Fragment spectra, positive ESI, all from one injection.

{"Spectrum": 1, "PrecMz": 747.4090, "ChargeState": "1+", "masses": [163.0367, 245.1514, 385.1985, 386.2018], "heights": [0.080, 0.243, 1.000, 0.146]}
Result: Ion formula C42H60NaO10+; adduct and structure open. Class: Naphthopyrans. (p = 0.97). RT 5.4 min.
Fragment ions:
  385.1985 = C21H30NaO5+
  245.1514 = C14H22NaO2+
  163.0367 = C7H8NaO3+

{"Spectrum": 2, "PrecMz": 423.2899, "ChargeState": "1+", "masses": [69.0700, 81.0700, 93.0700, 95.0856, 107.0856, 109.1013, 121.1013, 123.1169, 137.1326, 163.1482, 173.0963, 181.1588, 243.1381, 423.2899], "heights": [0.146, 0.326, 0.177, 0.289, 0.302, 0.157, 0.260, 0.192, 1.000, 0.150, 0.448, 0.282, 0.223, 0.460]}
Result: Ion formula probably C28H39O3+. (p = 0.81). RT 5.3 min.
Fragment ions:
  423.2899 = C28H39O3+ (precursor)
  243.1381 = C16H19O2+
  181.1588 = C12H21O+
  173.0963 = C12H13O+
  163.1482 = C12H19+
  137.1326 = C10H17+
  123.1169 = C9H15+
  109.1013 = C8H13+
  107.0856 = C8H11+
  95.0856 = C7H11+
  93.0700 = C7H9+
  81.0700 = C6H9+
  69.0700 = C5H9+

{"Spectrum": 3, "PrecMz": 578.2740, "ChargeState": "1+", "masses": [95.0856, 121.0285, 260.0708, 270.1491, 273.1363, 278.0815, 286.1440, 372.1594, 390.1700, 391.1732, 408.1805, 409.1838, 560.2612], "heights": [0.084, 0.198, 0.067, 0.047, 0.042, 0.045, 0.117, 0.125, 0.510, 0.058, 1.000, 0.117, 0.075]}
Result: Unknown. RT 5.4 min.

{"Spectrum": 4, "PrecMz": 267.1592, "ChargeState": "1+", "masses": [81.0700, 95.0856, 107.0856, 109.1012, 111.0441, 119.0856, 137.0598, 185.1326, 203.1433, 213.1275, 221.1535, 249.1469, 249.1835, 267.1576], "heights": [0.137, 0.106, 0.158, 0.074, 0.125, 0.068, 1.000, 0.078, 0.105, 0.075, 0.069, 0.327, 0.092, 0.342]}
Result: Ion formula C15H23O4+; adduct and structure open. (p = 1.00). RT 5.4 min.
Fragment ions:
  267.1576 = C15H23O4+ (precursor)
  221.1535 = C14H21O2+ (loss of CH2O2)
  213.1275 = C15H17O+ (loss of 3 H2O)
  203.1433 = C14H19O+ (loss of CH2O2 + H2O)
  185.1326 = C14H17+ (loss of CH6O4)
  137.0598 = C8H9O2+
  119.0856 = C9H11+
  111.0441 = C6H7O2+
  109.1012 = C8H13+
  107.0856 = C8H11+
  95.0856 = C7H11+
  81.0700 = C6H9+

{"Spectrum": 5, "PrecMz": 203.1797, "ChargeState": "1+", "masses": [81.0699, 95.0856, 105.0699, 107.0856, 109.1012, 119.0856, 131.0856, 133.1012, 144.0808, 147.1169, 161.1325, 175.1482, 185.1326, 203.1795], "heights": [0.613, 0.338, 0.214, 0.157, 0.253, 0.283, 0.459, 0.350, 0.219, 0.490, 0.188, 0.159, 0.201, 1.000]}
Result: Ion formula C15H23+; adduct and structure open. (p = 0.99). RT 5.3 min.
Fragment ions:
  203.1795 = C15H23+ (precursor)
  175.1482 = C13H19+ (loss of C2H4)
  161.1325 = C12H17+ (loss of C3H6)
  147.1169 = C11H15+ (loss of C4H8)
  131.0856 = C10H11+ (loss of C5H12)
  119.0856 = C9H11+ (loss of C6H12)
  109.1012 = C8H13+ (loss of C7H10)
  107.0856 = C8H11+ (loss of C7H12)
  105.0699 = C8H9+ (loss of C7H14)
  95.0856 = C7H11+
  81.0699 = C6H9+

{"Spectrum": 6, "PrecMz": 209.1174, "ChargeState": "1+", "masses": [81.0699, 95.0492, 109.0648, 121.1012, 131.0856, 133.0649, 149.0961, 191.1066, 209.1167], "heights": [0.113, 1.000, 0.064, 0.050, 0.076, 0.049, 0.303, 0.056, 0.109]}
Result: Ion formula C12H17O3+; adduct and structure open. (p = 1.00). RT 5.4 min.
Fragment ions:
  209.1167 = C12H17O3+ (precursor)
  191.1066 = C12H15O2+ (loss of H2O)
  149.0961 = C10H13O+ (loss of C2H4O2)
  133.0649 = C9H9O+ (loss of C3H8O2)
  131.0856 = C10H11+ (loss of C2H6O3)
  109.0648 = C7H9O+
  95.0492 = C6H7O+
  81.0699 = C6H9+

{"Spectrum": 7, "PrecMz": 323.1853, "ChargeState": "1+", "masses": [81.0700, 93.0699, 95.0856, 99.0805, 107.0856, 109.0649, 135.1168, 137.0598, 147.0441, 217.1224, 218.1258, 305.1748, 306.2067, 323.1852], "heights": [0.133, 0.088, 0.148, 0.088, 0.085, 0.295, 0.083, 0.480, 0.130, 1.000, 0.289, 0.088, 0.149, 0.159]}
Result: Ion formula C18H27O5+; adduct and structure open. (p = 0.98). RT 5.4 min.
Fragment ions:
  323.1852 = C18H27O5+ (precursor)
  305.1748 = C18H25O4+ (loss of H2O)
  217.1224 = C14H17O2+
  147.0441 = C9H7O2+
  137.0598 = C8H9O2+
  135.1168 = C10H15+
  109.0649 = C7H9O+
  107.0856 = C8H11+
  99.0805 = C6H11O+
  95.0856 = C7H11+
  93.0699 = C7H9+
  81.0700 = C6H9+

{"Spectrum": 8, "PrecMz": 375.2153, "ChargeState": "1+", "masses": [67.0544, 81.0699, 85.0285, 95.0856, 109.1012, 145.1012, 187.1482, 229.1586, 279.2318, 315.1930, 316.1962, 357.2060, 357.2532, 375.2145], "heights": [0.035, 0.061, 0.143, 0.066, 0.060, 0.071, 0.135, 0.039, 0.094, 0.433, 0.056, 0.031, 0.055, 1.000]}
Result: C20H32NaO5+; most likely C20H32O5 as [M+Na]+. No structure assigned. (p = 0.95). RT 5.4 min.
Fragment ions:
  375.2145 = C20H32NaO5+ (precursor)
  315.1930 = C18H28NaO3+ (loss of C2H4O2)
  279.2318 = C18H31O2+ (loss of C2HNaO3)
  229.1586 = C16H21O+
  187.1482 = C14H19+
  145.1012 = C11H13+
  109.1012 = C8H13+
  95.0856 = C7H11+
  85.0285 = C4H5O2+
  81.0699 = C6H9+
  67.0544 = C5H7+

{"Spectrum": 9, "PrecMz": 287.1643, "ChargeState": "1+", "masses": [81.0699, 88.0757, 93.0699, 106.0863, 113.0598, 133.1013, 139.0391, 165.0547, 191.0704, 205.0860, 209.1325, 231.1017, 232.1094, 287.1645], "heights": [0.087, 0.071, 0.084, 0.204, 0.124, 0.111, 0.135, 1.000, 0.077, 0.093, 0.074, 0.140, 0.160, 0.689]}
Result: Ion formula C18H23O3+; adduct and structure open. (p = 0.99). RT 5.3 min.
Fragment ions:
  287.1645 = C18H23O3+ (precursor)
  232.1094 = C14H16O3+•
  231.1017 = C14H15O3+ (loss of C4H8)
  209.1325 = C16H17+ (loss of C2H6O3)
  205.0860 = C12H13O3+ (loss of C6H10)
  191.0704 = C11H11O3+ (loss of C7H12)
  165.0547 = C9H9O3+
  139.0391 = C7H7O3+
  113.0598 = C6H9O2+
  93.0699 = C7H9+
  81.0699 = C6H9+

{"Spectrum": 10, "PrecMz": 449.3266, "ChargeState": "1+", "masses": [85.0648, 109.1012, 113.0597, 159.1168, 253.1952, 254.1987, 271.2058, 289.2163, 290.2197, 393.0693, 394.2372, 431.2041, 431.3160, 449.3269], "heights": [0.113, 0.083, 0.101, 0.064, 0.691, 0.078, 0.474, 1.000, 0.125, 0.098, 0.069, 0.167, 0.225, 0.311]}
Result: C27H45O5+; most likely C27H44O5 as [M+H]+. No structure assigned. (p = 0.97). RT 5.4 min.
Fragment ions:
  449.3269 = C27H45O5+ (precursor)
  431.3160 = C27H43O4+ (loss of H2O)
  289.2163 = C19H29O2+
  271.2058 = C19H27O+
  159.1168 = C12H15+
  113.0597 = C6H9O2+
  109.1012 = C8H13+
  85.0648 = C5H9O+

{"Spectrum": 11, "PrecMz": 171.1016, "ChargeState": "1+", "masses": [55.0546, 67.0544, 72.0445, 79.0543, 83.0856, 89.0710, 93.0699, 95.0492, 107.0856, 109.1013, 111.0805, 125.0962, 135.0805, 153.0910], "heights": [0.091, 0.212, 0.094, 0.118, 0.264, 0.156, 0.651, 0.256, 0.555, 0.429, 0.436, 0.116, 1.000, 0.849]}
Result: C9H15O3+; most likely C9H14O3 as [M+H]+. No structure assigned. (p = 0.95). RT 5.4 min.
Fragment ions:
  153.0910 = C9H13O2+ (loss of H2O)
  135.0805 = C9H11O+ (loss of 2 H2O)
  125.0962 = C8H13O+ (loss of CH2O2)
  111.0805 = C7H11O+ (loss of C2H4O2)
  109.1013 = C8H13+ (loss of CH2O3)
  107.0856 = C8H11+ (loss of CH2O2 + H2O)
  95.0492 = C6H7O+ (loss of C3H8O2)
  93.0699 = C7H9+ (loss of C2H6O3)
  83.0856 = C6H11+ (loss of C3H4O3)
  79.0543 = C6H7+ (loss of C3H8O3)
  67.0544 = C5H7+
  55.0546 = C4H7+
Possible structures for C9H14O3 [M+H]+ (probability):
  0.22 5-(4-oxopentyl)oxolan-2-one, CC(=O)CCCC1CCC(=O)O1
  0.08 6-(3-oxobutyl)oxan-2-one, CC(=O)CCC1CCCC(=O)O1
  0.70 something else

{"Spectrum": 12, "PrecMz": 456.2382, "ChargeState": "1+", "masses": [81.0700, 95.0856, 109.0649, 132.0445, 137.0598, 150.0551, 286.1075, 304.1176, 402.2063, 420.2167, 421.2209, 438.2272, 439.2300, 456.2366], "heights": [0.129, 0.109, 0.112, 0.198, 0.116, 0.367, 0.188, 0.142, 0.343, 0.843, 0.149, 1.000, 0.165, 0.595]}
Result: Ion formula probably C26H34NO6+. (p = 0.84). RT 5.4 min.
Fragment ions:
  456.2366 = C26H34NO6+ (precursor)
  438.2272 = C26H32NO5+ (loss of H2O)
  420.2167 = C26H30NO4+ (loss of 2 H2O)
  402.2063 = C26H28NO3+ (loss of 3 H2O)
  304.1176 = C16H18NO5+
  286.1075 = C16H16NO4+
  150.0551 = C8H8NO2+
  137.0598 = C8H9O2+
  132.0445 = C8H6NO+
  109.0649 = C7H9O+
  95.0856 = C7H11+
  81.0700 = C6H9+

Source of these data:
Organism: Alternaria
Acquired on: Q Exactive
Study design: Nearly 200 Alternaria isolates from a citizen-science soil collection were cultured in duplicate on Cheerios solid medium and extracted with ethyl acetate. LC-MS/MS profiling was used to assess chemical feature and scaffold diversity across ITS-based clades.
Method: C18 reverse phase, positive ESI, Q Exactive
Time: 3 weeks
Material: fungal culture extract
Extract: ethyl acetate
Title: Chemical and Genetic Fungal Diversity
MassIVE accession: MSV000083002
